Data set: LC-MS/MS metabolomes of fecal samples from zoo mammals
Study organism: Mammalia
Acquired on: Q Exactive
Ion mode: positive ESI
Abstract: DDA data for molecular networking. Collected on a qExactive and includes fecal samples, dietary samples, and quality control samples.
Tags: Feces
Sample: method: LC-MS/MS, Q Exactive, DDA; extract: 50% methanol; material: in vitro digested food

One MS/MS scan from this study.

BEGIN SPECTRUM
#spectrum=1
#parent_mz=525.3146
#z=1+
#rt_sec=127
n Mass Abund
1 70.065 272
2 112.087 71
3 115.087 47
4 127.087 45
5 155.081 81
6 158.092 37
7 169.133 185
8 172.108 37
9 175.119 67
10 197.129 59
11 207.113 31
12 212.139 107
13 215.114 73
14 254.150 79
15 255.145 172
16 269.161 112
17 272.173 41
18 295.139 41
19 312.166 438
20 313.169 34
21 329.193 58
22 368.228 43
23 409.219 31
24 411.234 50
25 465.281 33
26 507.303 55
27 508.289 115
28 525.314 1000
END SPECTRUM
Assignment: C23H41N8O6+; most likely C23H40N8O6 as [M+H]+. No structure assigned. Likely class: Polypeptides.
Possible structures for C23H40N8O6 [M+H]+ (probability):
VPGPR Enterostatin, CC(C)C(N)C(=O)N1CCCC1C(=O)NCC(=O)N1CCCC1C(=O)NC(CCCN=C(N)N)C(=O)O, p=45%
CC(C)C(NC(=O)C1CCCN1)C(=O)NCC(=O)N1CCCC1C(=O)NC(CCCN=C(N)N)C(=O)O (in silico), p=9%
other, p=46%
Annotated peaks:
m/z 70.065 C4H8N+
m/z 112.087 C5H10N3+
m/z 115.087 C5H11N2O+
m/z 127.087 C6H11N2O+
m/z 155.081 C7H11N2O2+
m/z 158.092 C6H12N3O2+
m/z 169.133 C9H17N2O+
m/z 172.108 C7H14N3O2+
m/z 175.119 C6H15N4O2+
m/z 197.129 C10H17N2O2+
m/z 207.113 C11H15N2O2+
m/z 212.139 C10H18N3O2+
m/z 215.114 C8H15N4O3+
m/z 254.150 C12H20N3O3+
m/z 255.145 C11H19N4O3+
m/z 269.161 C12H21N4O3+
m/z 295.139 C13H19N4O4+
m/z 312.166 C13H22N5O4+
m/z 329.193 C13H25N6O4+
m/z 368.228 C17H30N5O4+
m/z 409.219 C18H29N6O5+
m/z 411.234 C18H31N6O5+
m/z 465.281 C22H37N6O5+ (CH4N2O lost)
m/z 507.303 C23H39N8O5+ (H2O lost)
m/z 525.314 C23H41N8O6+ (precursor)
